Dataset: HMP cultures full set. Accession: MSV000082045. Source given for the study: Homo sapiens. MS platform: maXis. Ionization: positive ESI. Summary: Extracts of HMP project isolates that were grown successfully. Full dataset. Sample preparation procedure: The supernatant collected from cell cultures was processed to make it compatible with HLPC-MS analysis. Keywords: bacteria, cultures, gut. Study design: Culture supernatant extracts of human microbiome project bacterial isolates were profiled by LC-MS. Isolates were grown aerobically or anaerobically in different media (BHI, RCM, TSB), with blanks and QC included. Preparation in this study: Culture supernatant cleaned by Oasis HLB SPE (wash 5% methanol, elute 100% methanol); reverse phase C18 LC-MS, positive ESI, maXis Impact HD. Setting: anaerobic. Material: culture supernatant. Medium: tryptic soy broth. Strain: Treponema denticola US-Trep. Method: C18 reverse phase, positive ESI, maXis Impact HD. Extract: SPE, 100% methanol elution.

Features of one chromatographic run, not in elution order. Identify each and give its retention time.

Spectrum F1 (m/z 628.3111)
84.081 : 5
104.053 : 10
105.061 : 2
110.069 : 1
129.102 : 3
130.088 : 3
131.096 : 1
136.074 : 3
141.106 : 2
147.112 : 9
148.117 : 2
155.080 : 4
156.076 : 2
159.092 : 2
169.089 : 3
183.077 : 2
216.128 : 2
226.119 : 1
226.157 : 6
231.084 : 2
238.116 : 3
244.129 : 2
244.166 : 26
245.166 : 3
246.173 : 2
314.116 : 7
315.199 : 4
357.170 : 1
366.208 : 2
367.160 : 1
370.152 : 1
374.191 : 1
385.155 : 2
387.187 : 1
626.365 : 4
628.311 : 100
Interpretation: Ion C27H46N7O8S+, likely [M+H]+ of C27H45N7O8S; structure open. Likely class: Polypeptides. Estimated probability 0.92. RT = 1.4 min.
Ranked candidates for C27H45N7O8S [M+H]+: 0.20 CSCCC(NC(=O)C(C)NC(=O)C1CCC(=O)N1)C(=O)NC(C)C(=O)N1CCCC1C(=O)NC(CCCCN)C(=O)O (in silico) | 0.80 not listed
Peak assignments: m/z 84.081 C5H10N+ | m/z 104.053 C4H10NS+ | m/z 129.102 C6H13N2O+ | m/z 130.088 C6H12NO2+ | m/z 155.080 C5H9N5O+• | m/z 159.092 C10H11N2+ | m/z 169.089 C12H11N+• | m/z 183.077 C8H11N2O3+ | m/z 216.128 C8H18N5S+ | m/z 226.119 C10H16N3O3+ | m/z 226.157 C11H20N3O2+ | m/z 238.116 C6H16N5O5+ | m/z 244.166 C11H22N3O3+ | m/z 245.166 C15H21N2O+ | m/z 385.155 C16H25N4O5S+ | m/z 628.311 C27H46N7O8S+ precursor

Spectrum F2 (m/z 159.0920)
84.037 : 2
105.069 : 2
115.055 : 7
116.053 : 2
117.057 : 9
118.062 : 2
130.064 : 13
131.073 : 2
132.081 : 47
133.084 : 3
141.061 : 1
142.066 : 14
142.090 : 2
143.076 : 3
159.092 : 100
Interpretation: Ion C10H11N2+, likely [M+H]+ of C10H10N2; structure open. Likely class: Indoles and derivatives. Estimated probability 0.92. RT = 0.8 min.
Ranked candidates for C10H10N2 [M+H]+: 0.39 1,2,3,4-tetrahydropyrrolo[2,3-b]indole, c1ccc2c3c([nH]c2c1)NCC3 | 0.10 3-(aziridin-2-yl)-1H-indole, c1ccc2c(C3CN3)c[nH]c2c1 | 0.06 2-(1H-indol-3-yl)ethanimine, N=CCc1c[nH]c2ccccc12 | 0.45 not listed
Peak assignments: m/z 115.055 C9H7+ (loss of CH4N2) | m/z 117.057 C8H7N+• | m/z 130.064 C9H8N+ (loss of CH3N) | m/z 132.081 C9H10N+ (loss of HCN) | m/z 142.066 C10H8N+ (loss of NH3) | m/z 159.092 C10H11N2+ precursor

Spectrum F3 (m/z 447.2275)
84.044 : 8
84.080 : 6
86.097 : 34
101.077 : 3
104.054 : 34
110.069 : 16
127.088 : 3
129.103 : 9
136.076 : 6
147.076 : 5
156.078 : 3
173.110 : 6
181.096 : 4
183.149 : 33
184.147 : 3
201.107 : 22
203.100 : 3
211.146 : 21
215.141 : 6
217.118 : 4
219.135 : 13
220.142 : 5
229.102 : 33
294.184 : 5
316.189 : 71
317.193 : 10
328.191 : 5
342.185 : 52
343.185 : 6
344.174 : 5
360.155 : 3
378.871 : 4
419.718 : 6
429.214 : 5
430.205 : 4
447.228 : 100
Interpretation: Ion C19H35N4O6S+, likely [M+H]+ of C19H34N4O6S; structure open. Estimated probability 0.97. RT = 2.1 min.
Ranked candidates for C19H34N4O6S [M+H]+: 0.08 CSCCC(N)C(=O)N1CCCC1C(=O)NC(CC(C)C)C(=O)NC(CO)C(=O)O (in silico) | 0.07 CCC(C)C(NC(=O)C1CCCN1C(=O)C(N)CCSC)C(=O)NC(CO)C(=O)O (in silico) | 0.85 not listed
Peak assignments: m/z 84.044 C4H6NO+ | m/z 84.080 C5H10N+ | m/z 86.097 C5H12N+ | m/z 104.054 C4H10NS+ | m/z 129.103 C6H13N2O+ | m/z 136.076 C8H10NO+ | m/z 147.076 C5H11N2O3+ | m/z 156.078 C6H10N3O2+ | m/z 173.110 C8H17N2S+ | m/z 183.149 C10H19N2O+ | m/z 201.107 C9H17N2OS+ | m/z 211.146 C11H19N2O2+ | m/z 217.118 C9H17N2O4+ | m/z 219.135 C9H19N2O4+ | m/z 328.191 C12H30N3O5S+ | m/z 342.185 C16H28N3O3S+ | m/z 343.185 C16H27N2O6+ | m/z 429.214 C19H33N4O5S+ (loss of H2O) | m/z 430.205 C19H32N3O6S+ (loss of NH3) | m/z 447.228 C19H35N4O6S+ precursor

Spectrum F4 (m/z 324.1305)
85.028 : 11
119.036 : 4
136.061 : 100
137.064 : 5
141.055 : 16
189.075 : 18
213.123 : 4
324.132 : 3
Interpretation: Ion C13H18N5O5+, likely [M+H]+ of C13H17N5O5; structure open. Likely class: Purine nucleosides. Estimated probability 0.98. RT = 1.0 min.
Ranked candidates for C13H17N5O5 [M+H]+: 0.23 CCC(=O)OC1C(O)C(CO)OC1n1cnc2c(N)ncnc21 | 0.12 CCOC1OC2C(CO)OC(n3cnc4c(N)ncnc43)C2O1 | 0.03 CCC(=O)OC1C(CO)OC(n2cnc3c(N)ncnc32)C1O | 0.62 not listed
Peak assignments: m/z 85.028 C4H5O2+ | m/z 119.036 C5H3N4+ | m/z 141.055 C7H9O3+ | m/z 213.123 C10H17N2O3+ | m/z 324.132 C13H18N5O5+ precursor

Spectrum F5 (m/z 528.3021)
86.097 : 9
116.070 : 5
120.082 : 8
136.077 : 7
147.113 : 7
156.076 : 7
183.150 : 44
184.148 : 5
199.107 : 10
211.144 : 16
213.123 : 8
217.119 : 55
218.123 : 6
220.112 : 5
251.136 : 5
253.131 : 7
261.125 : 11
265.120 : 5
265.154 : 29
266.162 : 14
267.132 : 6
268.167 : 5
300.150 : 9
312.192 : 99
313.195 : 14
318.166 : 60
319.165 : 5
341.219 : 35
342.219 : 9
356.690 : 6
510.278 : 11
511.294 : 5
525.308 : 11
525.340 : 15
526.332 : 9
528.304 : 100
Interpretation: Ion C24H42N5O8+, likely [M+H]+ of C24H41N5O8; structure open. Likely class: Polypeptides. Estimated probability 0.95. RT = 1.6 min.
Peak assignments: m/z 86.097 C5H12N+ | m/z 147.113 C6H15N2O2+ | m/z 156.076 C6H10N3O2+ | m/z 183.150 C10H19N2O+ | m/z 199.107 C9H15N2O3+ | m/z 211.144 C11H19N2O2+ | m/z 213.123 C10H17N2O3+ | m/z 217.119 C9H17N2O4+ | m/z 220.112 C16H14N+ | m/z 251.136 C8H19N4O5+ | m/z 261.125 C14H17N2O3+ | m/z 265.120 C13H17N2O4+ | m/z 267.132 C8H19N4O6+ | m/z 312.192 C15H26N3O4+ | m/z 318.166 C13H24N3O6+ | m/z 319.165 C17H23N2O4+ | m/z 528.304 C24H42N5O8+ precursor

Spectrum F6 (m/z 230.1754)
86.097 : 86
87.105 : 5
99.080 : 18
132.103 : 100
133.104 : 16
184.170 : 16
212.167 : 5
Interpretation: Ion C12H24NO3+, likely [M+H]+ of C12H23NO3; structure open. Likely class: Carboxylic acids and derivatives. Estimated probability 0.99. RT = 3.2 min.
Peak assignments: m/z 86.097 C5H12N+ | m/z 99.080 C6H11O+ | m/z 132.103 C6H14NO2+ (loss of C6H10O) | m/z 184.170 C11H22NO+ (loss of CH2O2)

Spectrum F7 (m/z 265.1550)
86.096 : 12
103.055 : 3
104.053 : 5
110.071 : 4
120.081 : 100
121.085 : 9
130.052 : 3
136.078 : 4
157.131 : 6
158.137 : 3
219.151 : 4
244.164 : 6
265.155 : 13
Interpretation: Phenylalanylvaline, CC(C)C(NC(=O)C(N)Cc1ccccc1)C(=O)O or a close isomer (C14H20N2O3, [M+H]+). Likely class: Carboxylic acids and derivatives. Estimated probability 0.91. RT = 1.2 min.
Ranked candidates for C14H20N2O3 [M+H]+: 0.91 Phenylalanylvaline, CC(C)C(NC(=O)C(N)Cc1ccccc1)C(=O)O | 0.09 not listed
Peak assignments: m/z 86.096 C5H12N+ | m/z 265.155 C14H21N2O3+ precursor

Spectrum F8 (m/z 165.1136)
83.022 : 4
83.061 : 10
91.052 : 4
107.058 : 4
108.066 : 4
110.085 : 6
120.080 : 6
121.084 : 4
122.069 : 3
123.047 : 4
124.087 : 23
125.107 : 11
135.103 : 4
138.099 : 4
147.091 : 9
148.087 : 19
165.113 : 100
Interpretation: Composition C8H13N4+; not identified further. Estimated probability 0.92. RT = 10.0 min.
Peak assignments: m/z 83.061 C4H7N2+ (loss of C4H6N2) | m/z 124.087 C6H10N3+ (loss of C2H3N) | m/z 125.107 C7H13N2+ (loss of CN2) | m/z 148.087 C8H10N3+ (loss of NH3) | m/z 165.113 C8H13N4+ precursor

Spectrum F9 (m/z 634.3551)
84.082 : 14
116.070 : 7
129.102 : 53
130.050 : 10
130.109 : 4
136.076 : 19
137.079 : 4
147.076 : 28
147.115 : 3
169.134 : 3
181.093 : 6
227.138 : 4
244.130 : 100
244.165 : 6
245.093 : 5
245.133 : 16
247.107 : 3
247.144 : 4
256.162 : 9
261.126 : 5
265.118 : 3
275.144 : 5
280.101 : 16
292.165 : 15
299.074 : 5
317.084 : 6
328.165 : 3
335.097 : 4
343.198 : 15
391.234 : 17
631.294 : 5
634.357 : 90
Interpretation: Ion C30H48N7O8+, likely [M+H]+ of C30H47N7O8; structure open. Likely class: Carboxylic acids and derivatives. Estimated probability 0.95. RT = 1.6 min.
Ranked candidates for C30H47N7O8 [M+H]+: 0.21 CC(C)C(NC(=O)C(CCCCN)NC(=O)C(N)Cc1ccc(O)cc1)C(=O)N1CCCC1C(=O)NC(CCC(N)=O)C(=O)O (in silico) | 0.04 CC(C)C(NC(=O)C(Cc1ccc(O)cc1)NC(=O)C(N)CCCCN)C(=O)N1CCCC1C(=O)NC(CCC(N)=O)C(=O)O (in silico) | 0.75 not listed
Peak assignments: m/z 84.082 C5H10N+ | m/z 116.070 C5H10NO2+ | m/z 129.102 C6H13N2O+ | m/z 130.050 C5H8NO3+ | m/z 136.076 C8H10NO+ | m/z 147.076 C5H11N2O3+ | m/z 181.093 C4H13N4O4+ | m/z 245.093 C13H13N2O3+ | m/z 247.144 C14H19N2O2+ | m/z 256.162 C7H22N5O5+ | m/z 261.126 C14H17N2O3+ | m/z 275.144 C20H19O+ | m/z 299.074 C9H11N6O6+ | m/z 343.198 C15H27N4O5+ | m/z 634.357 C30H48N7O8+ precursor

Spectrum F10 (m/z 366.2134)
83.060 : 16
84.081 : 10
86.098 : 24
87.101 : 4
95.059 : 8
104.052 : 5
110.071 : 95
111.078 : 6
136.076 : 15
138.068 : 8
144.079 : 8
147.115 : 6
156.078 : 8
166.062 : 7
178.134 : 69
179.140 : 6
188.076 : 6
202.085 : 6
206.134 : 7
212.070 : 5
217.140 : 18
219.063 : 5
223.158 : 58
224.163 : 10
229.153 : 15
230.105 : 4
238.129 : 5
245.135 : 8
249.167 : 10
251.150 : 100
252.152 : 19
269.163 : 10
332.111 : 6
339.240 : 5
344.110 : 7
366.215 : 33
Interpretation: Ion C17H28N5O4+, likely [M+H]+ of C17H27N5O4; structure open. Likely class: Carboxylic acids and derivatives. Estimated probability 0.95. RT = 1.0 min.
Ranked candidates for C17H27N5O4 [M+H]+: 0.44 CC(C)CC(NC(=O)C(N)Cc1cnc[nH]1)C(=O)N1CCCC1C(=O)O | 0.16 CCC(C)C(NC(=O)C(N)Cc1cnc[nH]1)C(=O)N1CCCC1C(=O)O | 0.40 not listed
Peak assignments: m/z 83.060 C4H7N2+ | m/z 84.081 C5H10N+ | m/z 86.098 C5H12N+ | m/z 110.071 C5H8N3+ | m/z 136.076 C8H10NO+ | m/z 166.062 C7H8N3O2+ | m/z 178.134 C10H16N3+ | m/z 179.140 C7H19N2O3+ | m/z 223.158 C13H21NO2+• | m/z 238.129 C10H16N5O2+ | m/z 251.150 C12H19N4O2+ | m/z 366.215 C17H28N5O4+ precursor

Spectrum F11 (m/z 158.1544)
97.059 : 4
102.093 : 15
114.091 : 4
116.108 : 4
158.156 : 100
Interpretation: Ion C9H20NO+, likely [M+H]+ of C9H19NO; structure open. Estimated probability 0.93. RT = 3.4 min.
Ranked candidates for C9H19NO [M+H]+: 0.10 N,N,5-trimethylhexanamide, CC(C)CCCC(=O)N(C)C | 0.90 not listed
Peak assignments: m/z 102.093 C5H12NO+ (loss of C4H8) | m/z 114.091 C6H12NO+ (loss of C3H8) | m/z 116.108 C6H14NO+ (loss of C3H6) | m/z 158.156 C9H20NO+ precursor

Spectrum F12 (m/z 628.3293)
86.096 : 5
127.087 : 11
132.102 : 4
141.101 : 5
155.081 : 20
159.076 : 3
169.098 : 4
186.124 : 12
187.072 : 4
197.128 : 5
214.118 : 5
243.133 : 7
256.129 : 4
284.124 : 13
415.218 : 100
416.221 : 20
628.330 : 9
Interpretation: Ion C27H46N7O10+, likely [M+H]+ of C27H45N7O10; structure open. Estimated probability 0.98. RT = 2.4 min.
Ranked candidates for C27H45N7O10 [M+H]+: 0.08 CCC(C)C(NC(=O)C(CCC(=O)O)NC(=O)CNC(=O)C1CCCN1C(=O)C(NC(=O)C(N)CC(N)=O)C(C)C)C(=O)O (in silico) | 0.03 CC(C)CC(NC(=O)C(CCC(=O)O)NC(=O)CNC(=O)C1CCCN1C(=O)C(NC(=O)C(N)CC(N)=O)C(C)C)C(=O)O (in silico) | 0.89 not listed
Peak assignments: m/z 86.096 C5H12N+ | m/z 127.087 C6H11N2O+ | m/z 155.081 C7H11N2O2+ | m/z 186.124 C8H16N3O2+ | m/z 197.128 C10H17N2O2+ | m/z 284.124 C12H18N3O5+ | m/z 628.330 C27H46N7O10+ precursor

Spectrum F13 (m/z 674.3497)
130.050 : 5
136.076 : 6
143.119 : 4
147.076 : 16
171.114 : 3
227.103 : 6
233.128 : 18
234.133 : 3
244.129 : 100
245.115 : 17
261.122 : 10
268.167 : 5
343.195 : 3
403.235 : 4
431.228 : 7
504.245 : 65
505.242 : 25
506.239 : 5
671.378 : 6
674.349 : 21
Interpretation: Ion C32H48N7O9+, likely [M+H]+ of C32H47N7O9; structure open. Estimated probability 0.96. RT = 2.3 min.
Ranked candidates for C32H47N7O9 [M+H]+: 0.51 CC(N)C(=O)NC(C(=O)N1CCCC1C(=O)NC(Cc1ccc(O)cc1)C(=O)N1CCCC1C(=O)NC(CCC(N)=O)C(=O)O)C(C)C | 0.49 not listed
Peak assignments: m/z 130.050 C5H8NO3+ | m/z 136.076 C8H10NO+ | m/z 227.103 C10H15N2O4+ | m/z 244.129 C10H18N3O4+ | m/z 674.349 C32H48N7O9+ precursor

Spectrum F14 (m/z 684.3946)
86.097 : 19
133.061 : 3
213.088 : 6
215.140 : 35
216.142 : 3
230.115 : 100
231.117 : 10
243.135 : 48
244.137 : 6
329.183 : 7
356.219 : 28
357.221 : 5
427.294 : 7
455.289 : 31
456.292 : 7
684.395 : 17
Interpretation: Ion C31H54N7O10+, likely [M+H]+ of C31H53N7O10; structure open. Likely class: Carboxylic acids and derivatives. Estimated probability 0.93. RT = 2.5 min.
Peak assignments: m/z 86.097 C5H12N+ | m/z 215.140 C10H19N2O3+ | m/z 684.395 C31H54N7O10+ precursor

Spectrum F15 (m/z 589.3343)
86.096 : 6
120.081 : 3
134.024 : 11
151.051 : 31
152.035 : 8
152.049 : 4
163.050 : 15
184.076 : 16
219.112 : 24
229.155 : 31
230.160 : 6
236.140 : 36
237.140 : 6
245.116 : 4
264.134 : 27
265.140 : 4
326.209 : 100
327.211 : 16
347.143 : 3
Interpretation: Ion C29H45N6O7+, likely [M+H]+ of C29H44N6O7; structure open. Estimated probability 0.94. RT = 3.0 min.
Peak assignments: m/z 86.096 C5H12N+ | m/z 134.024 C7H4NO2+ | m/z 151.051 C7H7N2O2+ | m/z 152.035 C7H6NO3+ | m/z 152.049 C11H6N+ | m/z 163.050 C8H7N2O2+ | m/z 184.076 C12H10NO+ | m/z 229.155 C11H21N2O3+ | m/z 236.140 C12H18N3O2+ | m/z 326.209 C16H28N3O4+

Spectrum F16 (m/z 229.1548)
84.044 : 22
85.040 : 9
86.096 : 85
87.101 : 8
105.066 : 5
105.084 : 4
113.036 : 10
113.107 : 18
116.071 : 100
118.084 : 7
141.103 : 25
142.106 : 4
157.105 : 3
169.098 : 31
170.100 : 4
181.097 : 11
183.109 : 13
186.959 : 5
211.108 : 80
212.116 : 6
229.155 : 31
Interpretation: Ion C11H21N2O3+, likely [M+H]+ of C11H20N2O3; structure open. Estimated probability 0.92. RT = 0.9 min.
Peak assignments: m/z 84.044 C4H6NO+ | m/z 85.040 C3H5N2O+ | m/z 86.096 C5H12N+ | m/z 105.066 C3H9N2O2+ | m/z 113.107 C6H13N2+ | m/z 116.071 C5H10NO2+ | m/z 141.103 C7H13N2O+ (loss of C4H8O2) | m/z 169.098 C8H13N2O2+ (loss of C3H8O) | m/z 181.097 C9H13N2O2+ (loss of C2H8O) | m/z 229.155 C11H21N2O3+ precursor

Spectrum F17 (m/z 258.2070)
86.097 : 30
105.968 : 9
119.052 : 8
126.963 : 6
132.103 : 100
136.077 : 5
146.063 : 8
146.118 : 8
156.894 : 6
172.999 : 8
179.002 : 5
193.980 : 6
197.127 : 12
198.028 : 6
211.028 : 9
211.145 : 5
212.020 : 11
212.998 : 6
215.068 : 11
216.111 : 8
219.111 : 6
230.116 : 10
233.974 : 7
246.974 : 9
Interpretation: Ion C14H28NO3+, likely [M+H]+ of C14H27NO3; structure open. Likely class: Carboxylic acids and derivatives. Estimated probability 0.95. RT = 3.7 min.
Ranked candidates for C14H27NO3 [M+H]+: 0.38 Leu-C8:0, CCCCCCCC(=O)NC(CC(C)C)C(=O)O | 0.03 3-methyl-2-(octanoylamino)pentanoic acid, CCCCCCCC(=O)NC(C(=O)O)C(C)CC (in silico) | 0.59 not listed
Peak assignments: m/z 86.097 C5H12N+ | m/z 132.103 C6H14NO2+ | m/z 136.077 C8H10NO+ | m/z 146.118 C7H16NO2+

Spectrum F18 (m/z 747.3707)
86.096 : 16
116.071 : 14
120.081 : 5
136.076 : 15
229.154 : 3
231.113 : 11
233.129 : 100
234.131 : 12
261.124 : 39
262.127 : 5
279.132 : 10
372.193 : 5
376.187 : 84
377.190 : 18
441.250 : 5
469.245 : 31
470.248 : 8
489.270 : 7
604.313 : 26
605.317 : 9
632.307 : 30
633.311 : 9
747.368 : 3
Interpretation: Ion C39H51N6O9+, likely [M+H]+ of C39H50N6O9; structure open. Likely class: Polypeptides. Estimated probability 0.97. RT = 2.9 min.
Ranked candidates for C39H50N6O9 [M+H]+: 0.18 CC(C)CC(NC(=O)C(Cc1ccccc1)NC(=O)C1CCC(=O)N1)C(=O)N1CCCC1C(=O)NC(Cc1ccc(O)cc1)C(=O)N1CCCC1C(=O)O (in silico) | 0.82 not listed
Peak assignments: m/z 86.096 C5H12N+ | m/z 116.071 C5H10NO2+ | m/z 136.076 C8H10NO+ | m/z 231.113 C13H15N2O2+ | m/z 233.129 C13H17N2O2+ | m/z 261.124 C14H17N2O3+ | m/z 372.193 C20H26N3O4+ | m/z 376.187 C19H26N3O5+ | m/z 604.313 C33H42N5O6+ | m/z 632.307 C34H42N5O7+ | m/z 747.368 C39H51N6O9+ precursor
